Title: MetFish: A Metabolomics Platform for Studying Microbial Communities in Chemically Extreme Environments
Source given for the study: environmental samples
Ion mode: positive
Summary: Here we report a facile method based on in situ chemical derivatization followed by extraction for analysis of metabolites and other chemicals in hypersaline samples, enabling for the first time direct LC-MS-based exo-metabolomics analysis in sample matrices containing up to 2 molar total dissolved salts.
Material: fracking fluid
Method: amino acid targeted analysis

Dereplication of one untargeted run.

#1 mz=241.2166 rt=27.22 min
peaks = [(57.0708, 64, "C4H9+ (loss of C11H20O2)"), (59.0501, 23, "C3H7O+ (loss of C12H22O)"), (69.0707, 100, "C5H9+ (loss of C10H20O2)"), (71.0863, 36, "C5H11+ (loss of C10H18O2)"), (81.0706, 47, "C6H9+ (loss of C9H20O2)"), (83.0862, 64, "C6H11+ (loss of C9H18O2)"), (88.0222, 47), (95.0862, 66, "C7H11+ (loss of C8H18O2)"), (97.1018, 44, "C7H13+ (loss of C8H16O2)"), (107.0860, 30, "C8H11+ (loss of C7H18O2)"), (109.1017, 62, "C8H13+ (loss of C7H16O2)"), (111.1172, 24, "C8H15+ (loss of C7H14O2)"), (119.9941, 25), (121.1016, 44, "C9H13+ (loss of C6H16O2)"), (123.1173, 42, "C9H15+ (loss of C6H14O2)"), (135.1171, 32), (149.1328, 31), (165.1640, 25, "C12H21+ (loss of C3H8O2)")]
Result: Ion formula C15H29O2+; adduct and structure open.

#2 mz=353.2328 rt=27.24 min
peaks = [(57.0707, 28, "C4H9+"), (69.0706, 16, "C5H9+"), (95.0862, 26, "C7H11+"), (97.0655, 73, "C6H9O+"), (99.0446, 28, "C5H7O2+"), (101.0603, 16, "C5H9O2+"), (109.1016, 26, "C8H13+"), (116.0533, 23), (119.0860, 89, "C9H11+"), (121.1016, 26, "C9H13+"), (123.0809, 100, "C8H11O+"), (170.0967, 18), (171.1048, 16), (172.0761, 15), (172.1158, 31), (174.0916, 22), (293.1541, 64), (320.1225, 18)]
Result: Ion formula C20H33O5+; adduct and structure open.

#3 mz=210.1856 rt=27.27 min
peaks = [(57.0708, 32, "C4H9+ (loss of C9H15NO)"), (69.0707, 26, "C5H9+ (loss of C8H15NO)"), (81.0706, 16, "C6H9+ (loss of C7H15NO)"), (83.0863, 27, "C6H11+ (loss of C7H13NO)"), (91.0549, 100, "C7H7+ (loss of C6H17NO)"), (93.0705, 12, "C7H9+ (loss of C6H15NO)"), (95.0862, 25, "C7H11+ (loss of C6H13NO)"), (97.1018, 13, "C7H13+ (loss of C6H11NO)"), (105.0705, 13, "C8H9+ (loss of C5H15NO)"), (107.0861, 12, "C8H11+ (loss of C5H13NO)"), (109.1017, 19, "C8H13+ (loss of C5H11NO)"), (111.0447, 12), (119.0859, 18), (133.1016, 23, "C10H13+ (loss of C3H11NO)"), (134.0966, 11), (147.1171, 12, "C11H15+ (loss of C2H9NO)"), (175.1484, 17, "C13H19+ (loss of H2O + NH3)"), (192.1751, 19, "C13H22N+ (loss of H2O)")]
Result: Ion formula C13H24NO+; adduct and structure open.

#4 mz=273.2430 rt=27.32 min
peaks = [(57.0708, 100, "C4H9+"), (69.0707, 88, "C5H9+"), (71.0864, 71, "C5H11+"), (81.0705, 77, "C6H9+ (loss of C10H24O3)"), (83.0862, 98, "C6H11+ (loss of C10H22O3)"), (85.1020, 47, "C6H13+ (loss of C10H20O3)"), (95.0861, 75, "C7H11+ (loss of C9H22O3)"), (97.0654, 37, "C6H9O+ (loss of C10H24O2)"), (97.1018, 71, "C7H13+ (loss of C9H20O3)"), (107.0860, 42, "C8H11+ (loss of C8H22O3)"), (109.1016, 64, "C8H13+ (loss of C8H20O3)"), (121.1018, 62, "C9H13+ (loss of C7H20O3)"), (123.1173, 38, "C9H15+ (loss of C7H18O3)"), (135.1171, 68, "C10H15+ (loss of C6H18O3)"), (139.1120, 38, "C9H15O+ (loss of C7H18O2)"), (149.1328, 65, "C11H17+ (loss of C5H16O3)"), (163.1485, 40), (219.2110, 54, "C16H27+ (loss of 3 H2O)")]
Result: Ion C16H33O3+, likely [M+H]+ of C16H32O3; structure open. Class: Fatty Acyls.

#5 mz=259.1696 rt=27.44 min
peaks = [(57.0708, 35, "C4H9+"), (58.0660, 13), (69.0707, 25, "C5H9+ (loss of C12H14O2)"), (81.0706, 17, "C6H9+ (loss of C11H14O2)"), (83.0863, 13, "C6H11+ (loss of C11H12O2)"), (91.0549, 19, "C7H7+ (loss of C10H16O2)"), (95.0862, 25, "C7H11+ (loss of C10H12O2)"), (97.1019, 12, "C7H13+ (loss of C10H10O2)"), (99.0811, 27, "C6H11O+ (loss of C11H12O)"), (109.1017, 33, "C8H13+ (loss of C9H10O2)"), (117.0704, 100, "C9H9+ (loss of C8H14O2)"), (123.1173, 14, "C9H15+ (loss of C8H8O2)"), (131.0859, 55, "C10H11+ (loss of C7H12O2)"), (143.0859, 19, "C11H11+ (loss of C6H12O2)"), (165.1643, 15), (174.1492, 10), (213.1642, 18, "C16H21+ (loss of CH2O2)"), (259.1699, 34, "C17H23O2+ precursor")]
Result: Ion formula C17H23O2+; adduct and structure open.

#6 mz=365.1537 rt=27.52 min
peaks = [(57.0707, 14, "C4H9+"), (86.0971, 27, "C5H12N+"), (119.0860, 13, "C9H11+"), (146.0968, 9, "C10H12N+"), (157.0890, 23, "C11H11N+•"), (170.0967, 33), (171.1045, 13), (172.0760, 100, "C11H10NO+ (loss of C7H15NO3S)"), (173.0801, 7), (174.0917, 72), (186.0919, 14, "C12H12NO+ (loss of C6H13NO3S)"), (202.0867, 18, "C12H12NO2+ (loss of C6H13NO2S)"), (234.0588, 20, "C12H12NO2S+ (loss of C6H13NO2)"), (252.0695, 11, "C12H14NO3S+ (loss of C6H11NO)"), (257.2113, 11), (319.1456, 15), (350.1300, 18, "C17H22N2O4S+•"), (365.1533, 63, "C18H25N2O4S+ precursor")]
Result: Ion C18H25N2O4S+, likely [M+H]+ of C18H24N2O4S; structure open.
Structure candidates for C18H24N2O4S [M+H]+, most likely first: 5% CC(C)CC(NS(=O)(=O)c1cccc2c(N(C)C)cccc12)C(=O)O; 5% CCC(C)C(NS(=O)(=O)c1cccc2c(N(C)C)cccc12)C(=O)O; 90% none of these

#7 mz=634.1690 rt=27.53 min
peaks = [(131.0494, 9, "C9H7O+"), (132.0811, 13, "C9H10N+"), (147.0444, 12, "C9H7O2+"), (156.0810, 15, "C11H10N+"), (156.1387, 8), (160.0760, 39, "C10H10NO+"), (172.0761, 15, "C11H10NO+"), (174.0917, 21), (186.0915, 8), (188.0710, 14), (203.0944, 14), (220.0430, 19), (234.0586, 24), (238.0535, 9), (340.1008, 31), (369.1274, 100), (370.1310, 13), (414.1250, 47, "C27H16N3O2+")]
Result: Formula C29H24FN7O9 ([M+H]+), rings plus double bonds: 21. No structure assigned.

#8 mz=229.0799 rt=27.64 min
peaks = [(57.0707, 23), (58.0660, 68, "C3H8N+ (loss of C10H5NS)"), (62.0608, 13), (69.0707, 8, "C5H9+ (loss of C8H4N2S)"), (71.0863, 9), (81.0706, 6, "C6H9+ (loss of C7H4N2S)"), (83.0862, 8), (85.1020, 5), (95.0862, 10), (108.0448, 9), (109.1017, 9), (146.0635, 10), (163.9407, 6), (171.1045, 5), (202.1262, 9), (212.2377, 12), (214.0563, 61, "C12H10N2S+•"), (229.0798, 100, "C13H13N2S+ precursor")]
Result: Ion C13H13N2S+, likely [M+H]+ of C13H12N2S; structure open.

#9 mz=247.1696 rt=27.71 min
peaks = [(57.0707, 13, "C4H9+ (loss of C12H14O2)"), (71.0863, 2, "C5H11+ (loss of C11H12O2)"), (82.0295, 2), (85.1019, 2, "C6H13+ (loss of C10H10O2)"), (95.0861, 1), (107.0860, 1), (121.0652, 8, "C8H9O+ (loss of C8H14O)"), (149.0965, 3, "C10H13O+ (loss of C6H10O)"), (156.1387, 2), (163.1120, 3, "C11H15O+ (loss of C5H8O)"), (176.0835, 9, "C11H12O2+•"), (177.0913, 36, "C11H13O2+ (loss of C5H10)"), (178.0948, 3), (191.1069, 3, "C12H15O2+ (loss of C4H8)"), (229.1116, 4), (229.1600, 1), (229.1955, 1), (247.1696, 100, "C16H23O2+ precursor")]
Result: Ion formula C16H23O2+; adduct and structure open.

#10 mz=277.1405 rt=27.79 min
peaks = [(57.0707, 69, "C4H9+"), (59.9911, 25, "CH2NS+"), (72.0451, 4), (116.0533, 100, "C5H10NS+ (loss of C7H15NOS)"), (117.0571, 3), (156.1385, 5, "C9H18NO+ (loss of C3H7NS2)"), (171.1044, 3), (172.1157, 59, "C9H18NS+ (loss of C3H7NOS)"), (173.1201, 4)]
Result: Ion C12H25N2OS2+, likely [M+H]+ of C12H24N2OS2; structure open.
Structure candidates for C12H24N2OS2 [M+H]+, most likely first: 10% CCCCN(CCCC)C(=S)SC(=O)N(C)C (in silico); 90% none of these

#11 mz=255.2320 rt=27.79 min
peaks = [(57.0708, 95, "C4H9+ (loss of C12H22O2)"), (69.0707, 84, "C5H9+ (loss of C11H22O2)"), (71.0863, 67, "C5H11+ (loss of C11H20O2)"), (81.0705, 60, "C6H9+ (loss of C10H22O2)"), (83.0863, 100, "C6H11+ (loss of C10H20O2)"), (85.1018, 41, "C6H13+ (loss of C10H18O2)"), (93.0704, 29, "C7H9+ (loss of C9H22O2)"), (95.0861, 54, "C7H11+ (loss of C9H20O2)"), (97.0655, 31, "C6H9O+ (loss of C10H22O)"), (97.1019, 63, "C7H13+ (loss of C9H18O2)"), (107.0860, 44, "C8H11+ (loss of C8H20O2)"), (109.1018, 37, "C8H13+ (loss of C8H18O2)"), (121.1017, 58, "C9H13+ (loss of C7H18O2)"), (125.0964, 28, "C8H13O+ (loss of C8H18O)"), (135.1172, 67, "C10H15+ (loss of C6H16O2)"), (149.1328, 50), (163.1485, 30), (219.2113, 38, "C16H27+ (loss of 2 H2O)")]
Result: Ion formula C16H31O2+; adduct and structure open. Class: Fatty Acyls.

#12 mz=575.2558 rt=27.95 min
peaks = [(57.0708, 89, "C4H9+"), (81.0706, 3), (88.0222, 30, "C3H6NS+"), (95.0863, 4), (100.0763, 18, "C5H10NO+"), (116.0533, 10, "C5H10NS+"), (119.0865, 3), (156.1386, 100, "C9H18NO+"), (157.1422, 8), (171.1382, 7, "C10H19O2+"), (172.1157, 27, "C9H18NS+"), (299.1227, 73), (300.1252, 6)]
Result: Formula only (level 4): C34H36F2N2O2S, [M+H]+.

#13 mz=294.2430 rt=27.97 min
peaks = [(57.0707, 95, "C4H9+"), (69.0706, 29, "C5H9+"), (81.0706, 30, "C6H9+"), (83.0861, 29, "C6H11+"), (93.0705, 29, "C7H9+"), (95.0863, 39, "C7H11+ (loss of C11H21NO2)"), (107.0860, 44, "C8H11+ (loss of C10H21NO2)"), (109.1017, 64, "C8H13+ (loss of C10H19NO2)"), (116.0533, 40), (119.0860, 27, "C9H11+ (loss of C9H21NO2)"), (121.1016, 32, "C9H13+ (loss of C9H19NO2)"), (123.1172, 32, "C9H15+ (loss of C9H17NO2)"), (149.1328, 40, "C11H17+ (loss of C7H15NO2)"), (151.1121, 38, "C10H15O+ (loss of C8H17NO)"), (170.1177, 54, "C9H16NO2+ (loss of C9H16)"), (172.1158, 68), (221.1178, 32), (277.2166, 100, "C18H29O2+ (loss of NH3)")]
Result: Ion formula C18H32NO2+; adduct and structure open.

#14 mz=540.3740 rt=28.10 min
peaks = [(57.0707, 26, "C4H9+"), (70.0659, 31), (89.0604, 40, "C4H9O2+"), (101.0967, 31, "C6H13O+"), (119.0859, 21, "C9H11+"), (133.0864, 15, "C6H13O3+"), (145.1228, 15, "C8H17O2+"), (151.0967, 18, "C6H15O4+"), (155.0705, 100, "C8H11O3+"), (157.0868, 37, "C8H13O3+"), (160.0757, 18, "C10H10NO+"), (170.0967, 19), (172.0760, 43, "C11H10NO+"), (173.0812, 37, "C8H13O4+"), (174.0918, 45), (186.0915, 30, "C12H12NO+"), (207.1594, 45, "C10H23O4+"), (261.1337, 61, "C12H21O6+")]
Result: Ion formula C26H54NO10+; adduct and structure open.

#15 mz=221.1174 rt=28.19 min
peaks = [(57.0707, 48, "C4H9+ (loss of C9H8O3)"), (116.0534, 12), (125.0601, 6, "C7H9O2+ (loss of C6H8O)"), (133.1016, 5, "C10H13+ (loss of C3H4O3)"), (137.0600, 33, "C8H9O2+ (loss of C5H8O)"), (151.1119, 8, "C10H15O+ (loss of C3H2O2)"), (157.0288, 10), (161.0963, 9, "C11H13O+ (loss of C2H4O2)"), (165.0549, 48, "C9H9O3+ (loss of C4H8)"), (165.0912, 5, "C10H13O2+ (loss of C3H4O)"), (166.0585, 4), (172.0759, 12), (172.1157, 7), (175.1121, 10, "C12H15O+ (loss of CH2O2)"), (179.1070, 9, "C11H15O2+ (loss of C2H2O)"), (185.0350, 11), (193.1226, 33, "C12H17O2+ (loss of CO)"), (221.1173, 100, "C13H17O3+ precursor")]
Result: Ion formula C13H17O3+; adduct and structure open.

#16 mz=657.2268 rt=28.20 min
peaks = [(72.0451, 7, "C3H6NO+"), (76.0442, 7), (119.0859, 7, "C9H11+"), (131.0497, 7, "C9H7O+"), (146.0965, 9, "C10H12N+"), (160.0760, 11, "C10H10NO+"), (170.0967, 31), (171.1045, 57), (174.0917, 100), (175.0963, 8), (186.0916, 31, "C12H12NO+"), (202.0866, 21, "C12H12NO2+"), (203.0944, 36, "C12H13NO2+•"), (234.0587, 28), (235.0661, 12), (377.1441, 14), (378.1512, 39), (611.2034, 7, "C32H33F2N2O6S+ (loss of C2H3F)")]
Result: Level 4: C34H35F3N2O6S | [M+H]+.

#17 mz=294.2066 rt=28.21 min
peaks = [(57.0707, 11, "C4H9+"), (116.0532, 4), (165.0549, 14, "C9H9O3+ (loss of C8H19N)"), (172.1157, 6), (193.1227, 7, "C12H17O2+ (loss of C5H11NO)"), (219.1019, 4), (221.1175, 100, "C13H17O3+ (loss of C4H11N)"), (222.1209, 11), (233.0326, 3), (277.1801, 12, "C17H25O3+ (loss of NH3)")]
Result: Ion formula C17H28NO3+; adduct and structure open.

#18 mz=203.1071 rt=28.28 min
peaks = [(55.0187, 4, "C3H3O+ (loss of C10H12O)"), (56.9656, 4), (57.0708, 5, "C4H9+ (loss of C9H6O2)"), (84.9604, 18), (102.9708, 4), (119.0861, 3), (133.1015, 4, "C10H13+ (loss of C3H2O2)"), (133.9750, 4), (143.9971, 7), (161.0125, 5), (161.0964, 100, "C11H13O+ (loss of C2H2O)"), (162.0074, 11), (162.0998, 10), (175.1120, 26, "C12H15O+ (loss of CO)"), (179.9645, 3), (203.1070, 58, "C13H15O2+ precursor")]
Result: Ion formula C13H15O2+; adduct and structure open.

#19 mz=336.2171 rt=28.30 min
peaks = [(57.0707, 19, "C4H9+"), (59.0612, 4), (91.0549, 8, "C7H7+"), (97.0653, 6, "C6H9O+"), (105.0340, 7, "C7H5O+"), (105.0705, 5, "C8H9+"), (119.0860, 100, "C9H11+"), (120.0895, 4), (129.0372, 5), (145.1012, 4, "C11H13+ (loss of C8H17NO4)"), (156.1386, 23, "C9H18NO+ (loss of C10H12O3)"), (165.0549, 6, "C9H9O3+ (loss of C10H21NO)"), (175.0758, 5, "C11H11O2+ (loss of C8H19NO2)"), (190.1261, 7), (221.1175, 42, "C13H17O3+ (loss of C6H13NO)"), (222.1211, 5), (277.1802, 4), (295.0854, 5)]
Result: Ion formula C19H30NO4+; adduct and structure open.

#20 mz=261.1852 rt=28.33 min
peaks = [(57.0707, 20, "C4H9+"), (95.0862, 4, "C7H11+ (loss of C10H14O2)"), (96.0450, 9), (109.1017, 4, "C8H13+ (loss of C9H12O2)"), (119.0859, 5, "C9H11+ (loss of C8H14O2)"), (133.1015, 5, "C10H13+ (loss of C7H12O2)"), (147.1170, 5, "C11H15+ (loss of C6H10O2)"), (153.0036, 5), (155.0195, 4), (161.0963, 100, "C11H13O+ (loss of C6H12O)"), (162.0998, 8), (165.0550, 5), (171.0142, 23), (175.1120, 38, "C12H15O+ (loss of C5H10O)"), (190.1262, 5), (221.1175, 9), (231.1747, 65, "C16H23O+ (loss of CH2O)"), (232.1780, 9)]
Result: Ion formula C17H25O2+; adduct and structure open.
